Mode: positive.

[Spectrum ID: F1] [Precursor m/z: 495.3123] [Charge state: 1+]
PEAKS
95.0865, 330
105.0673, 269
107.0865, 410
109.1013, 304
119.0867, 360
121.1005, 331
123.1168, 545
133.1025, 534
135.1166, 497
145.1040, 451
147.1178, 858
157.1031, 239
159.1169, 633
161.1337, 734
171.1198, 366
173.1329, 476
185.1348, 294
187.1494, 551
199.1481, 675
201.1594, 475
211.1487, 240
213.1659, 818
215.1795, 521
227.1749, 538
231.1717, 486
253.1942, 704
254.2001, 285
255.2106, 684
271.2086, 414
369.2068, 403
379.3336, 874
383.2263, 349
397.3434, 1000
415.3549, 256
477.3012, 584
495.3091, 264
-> Ion C28H47O5S+, likely [M+H-2H2O]+ of C28H50O7S; structure open. Confidence 0.70. Elutes at 5.7 min.
Structure candidates for C28H50O7S [M+H-2H2O]+, most likely first: CC(CCCCC(C)C1CCC2C3C(O)CC4CC(O)CCC4(C)C3CC(O)C12C)COS(=O)(=O)O (in silico), p=0.06; CC(C)C(CCCC(C)C1CCC2C3C(O)CC4CC(O)CCC4(C)C3CC(O)C12C)OS(=O)(=O)O (in silico), p=0.03; CC(CCC(C)C1CCC2C3C(O)CC4CC(O)CCC4(C)C3CC(O)C12C)C(C)COS(=O)(=O)O (in silico), p=0.03; not listed, p=0.88
Peak assignments: 95.0865 C7H11+; 107.0865 C8H11+; 109.1013 C8H13+; 119.0867 C9H11+; 121.1005 C9H13+; 123.1168 C9H15+; 133.1025 C10H13+; 135.1166 C10H15+; 145.1040 C8H17S+; 147.1178 C11H15+; 157.1031 C9H17S+; 159.1169 C12H15+; 161.1337 C12H17+; 171.1198 C10H19S+; 173.1329 C13H17+; 185.1348 C11H21S+; 199.1481 C15H19+; 211.1487 C16H19+; 213.1659 C13H25S+; 215.1795 C16H23+; 253.1942 C19H25+; 255.2106 C19H27+; 271.2086 C16H31OS+; 369.2068 C20H33O4S+ (loss of C8H14O); 383.2263 C21H35O4S+ (loss of C7H12O); 397.3434 C28H45O+ (loss of H2O4S); 415.3549 C28H47O2+ (loss of SO3); 477.3012 C28H45O4S+ (loss of H2O); 495.3091 C28H47O5S+ (precursor)

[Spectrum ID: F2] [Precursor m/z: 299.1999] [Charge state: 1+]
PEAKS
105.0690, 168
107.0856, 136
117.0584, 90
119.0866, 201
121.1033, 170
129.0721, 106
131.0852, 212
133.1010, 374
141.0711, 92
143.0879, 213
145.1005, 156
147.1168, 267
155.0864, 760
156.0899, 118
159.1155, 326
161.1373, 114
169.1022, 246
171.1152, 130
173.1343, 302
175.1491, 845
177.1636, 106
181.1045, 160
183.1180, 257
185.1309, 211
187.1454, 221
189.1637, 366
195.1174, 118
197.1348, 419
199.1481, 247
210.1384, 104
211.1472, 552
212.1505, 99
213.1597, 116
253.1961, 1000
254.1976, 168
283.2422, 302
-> Ion formula C20H27O2+; adduct and structure open. Confidence 0.99. Elutes at 5.5 min.
Peak assignments: 105.0690 C8H9+ (loss of C12H18O2); 107.0856 C8H11+ (loss of C12H16O2); 119.0866 C9H11+ (loss of C11H16O2); 131.0852 C10H11+ (loss of C10H16O2); 133.1010 C10H13+ (loss of C10H14O2); 141.0711 C11H9+ (loss of C9H18O2); 145.1005 C11H13+ (loss of C9H14O2); 147.1168 C11H15+ (loss of C9H12O2); 155.0864 C12H11+ (loss of C8H16O2); 159.1155 C12H15+ (loss of C8H12O2); 169.1022 C13H13+ (loss of C7H14O2); 171.1152 C13H15+ (loss of C7H12O2); 175.1491 C13H19+ (loss of C7H8O2); 177.1636 C13H21+ (loss of C7H6O2); 183.1180 C14H15+ (loss of C6H12O2); 185.1309 C14H17+ (loss of C6H10O2); 189.1637 C14H21+ (loss of C6H6O2); 195.1174 C15H15+ (loss of C5H12O2); 199.1481 C15H19+ (loss of C5H8O2); 211.1472 C16H19+ (loss of C4H8O2); 253.1961 C19H25+ (loss of CH2O2)

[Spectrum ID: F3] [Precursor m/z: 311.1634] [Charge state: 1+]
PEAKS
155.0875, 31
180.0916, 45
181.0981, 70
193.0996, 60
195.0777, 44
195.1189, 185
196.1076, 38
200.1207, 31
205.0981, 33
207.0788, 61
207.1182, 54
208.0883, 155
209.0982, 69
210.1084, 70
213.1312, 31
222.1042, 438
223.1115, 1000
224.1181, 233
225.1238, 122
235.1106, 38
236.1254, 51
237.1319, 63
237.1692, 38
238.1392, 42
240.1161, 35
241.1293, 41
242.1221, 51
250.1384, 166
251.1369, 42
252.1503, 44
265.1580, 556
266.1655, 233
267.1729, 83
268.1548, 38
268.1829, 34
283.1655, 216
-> Ion formula C20H23O3+; adduct and structure open. Confidence 0.99. Elutes at 6.1 min.
Peak assignments: 193.0996 C15H13+ (loss of C5H10O3); 207.0788 C15H11O+ (loss of C5H12O2); 207.1182 C16H15+ (loss of C4H8O3); 223.1115 C16H15O+ (loss of C4H8O2); 265.1580 C19H21O+ (loss of CH2O2); 267.1729 C19H23O+ (loss of CO2)

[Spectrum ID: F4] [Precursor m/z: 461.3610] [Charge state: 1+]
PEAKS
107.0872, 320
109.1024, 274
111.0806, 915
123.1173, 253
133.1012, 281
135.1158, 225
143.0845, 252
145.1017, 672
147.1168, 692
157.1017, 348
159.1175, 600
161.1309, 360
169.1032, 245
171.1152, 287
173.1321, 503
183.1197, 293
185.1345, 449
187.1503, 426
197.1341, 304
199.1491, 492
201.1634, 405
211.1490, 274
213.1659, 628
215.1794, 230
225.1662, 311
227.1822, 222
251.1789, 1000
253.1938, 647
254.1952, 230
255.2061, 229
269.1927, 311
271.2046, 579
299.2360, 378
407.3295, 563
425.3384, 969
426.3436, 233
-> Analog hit: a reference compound | CC(CCC(O)CCO)C1CCC2C3C(O)CC4CC(O)CCC4(C)C3CC(O)C12C | [M+H-2H2O]+ | delta +58.0419 | +C3H6O. (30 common, 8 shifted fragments) That gives C29H49O4+. The link is tentative. Elutes at 5.6 min.
Peak assignments: 109.1024 C8H13+; 133.1012 C10H13+; 135.1158 C10H15+; 143.0845 C11H11+; 145.1017 C11H13+; 147.1168 C11H15+; 157.1017 C12H13+; 159.1175 C12H15+; 161.1309 C12H17+; 171.1152 C13H15+; 173.1321 C13H17+; 197.1341 C15H17+; 199.1491 C15H19+; 201.1634 C15H21+; 211.1490 C16H19+; 215.1794 C16H23+; 253.1938 C19H25+; 271.2046 C19H27O+ (loss of C10H22O3); 299.2360 C21H31O+ (loss of C8H18O3); 407.3295 C29H43O+ (loss of 3 H2O); 425.3384 C29H45O2+ (loss of 2 H2O)

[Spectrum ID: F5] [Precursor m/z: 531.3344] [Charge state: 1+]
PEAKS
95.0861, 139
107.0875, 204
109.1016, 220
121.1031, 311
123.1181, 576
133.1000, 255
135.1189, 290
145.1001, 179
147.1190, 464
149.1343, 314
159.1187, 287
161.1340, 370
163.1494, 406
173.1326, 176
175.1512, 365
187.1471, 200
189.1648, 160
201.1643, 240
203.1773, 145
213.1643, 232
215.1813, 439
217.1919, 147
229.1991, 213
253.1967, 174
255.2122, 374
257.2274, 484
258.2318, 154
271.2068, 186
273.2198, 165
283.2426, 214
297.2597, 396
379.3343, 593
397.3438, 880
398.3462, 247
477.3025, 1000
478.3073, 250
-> Ion C28H51O7S+, likely [M+H]+ of C28H50O7S; structure open. Confidence 0.93. Elutes at 5.5 min.
Peak assignments: 95.0861 C7H11+; 109.1016 C8H13+; 123.1181 C9H15+; 133.1000 C10H13+; 145.1001 C11H13+; 147.1190 C8H19S+; 159.1187 C9H19S+; 163.1494 C12H19+; 173.1326 C13H17+; 175.1512 C10H23S+; 187.1471 C14H19+; 189.1648 C14H21+; 201.1643 C15H21+; 203.1773 C15H23+; 213.1643 C16H21+; 215.1813 C13H27S+; 229.1991 C14H29S+; 273.2198 C19H29O+; 297.2597 C19H37S+; 477.3025 C28H45O4S+ (loss of 3 H2O)

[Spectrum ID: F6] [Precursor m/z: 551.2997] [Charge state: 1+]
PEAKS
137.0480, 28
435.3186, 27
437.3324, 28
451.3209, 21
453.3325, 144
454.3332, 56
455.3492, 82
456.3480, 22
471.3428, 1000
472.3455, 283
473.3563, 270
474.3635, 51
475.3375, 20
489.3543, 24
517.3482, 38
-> Ion C28H48NaO7S+, likely [M+Na]+ of C28H48O7S; structure open. Confidence 0.98. Elutes at 5.5 min.
Peak assignments: 453.3325 C28H46NaO3+ (loss of H2O4S); 455.3492 C28H48NaO3+ (loss of O4S); 471.3428 C28H48NaO4+ (loss of SO3)

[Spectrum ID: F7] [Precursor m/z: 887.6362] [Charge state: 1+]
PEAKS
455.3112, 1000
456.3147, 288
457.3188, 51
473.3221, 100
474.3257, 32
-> Ion formula C54H88NaO8+; adduct and structure open. Confidence 0.91. Elutes at 6.0 min.

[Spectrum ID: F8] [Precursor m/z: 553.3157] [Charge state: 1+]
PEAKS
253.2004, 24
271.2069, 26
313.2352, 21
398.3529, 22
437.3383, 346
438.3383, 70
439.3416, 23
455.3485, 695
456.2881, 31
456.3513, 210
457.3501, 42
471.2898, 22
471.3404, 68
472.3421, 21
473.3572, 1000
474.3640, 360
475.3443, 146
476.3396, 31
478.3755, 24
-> Ion C28H50NaO7S+, likely [M+Na]+ of C28H50O7S; structure open. Confidence 0.94. Elutes at 5.8 min.
Peak assignments: 437.3383 C25H50NaO2S+ (loss of C3O5); 455.3485 C28H48NaO3+ (loss of H2O4S); 471.3404 C28H48NaO4+ (loss of H2O3S); 473.3572 C28H50NaO4+ (loss of SO3)

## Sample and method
Source given for the study: animalia
Mass spectrometer: maXis
Preparation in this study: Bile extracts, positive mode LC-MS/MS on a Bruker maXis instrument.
Material: bile
Method: positive mode LC-MS/MS, maXis
Study: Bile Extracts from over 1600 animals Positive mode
Tags: Bile Acids, Animals, Bile Salts
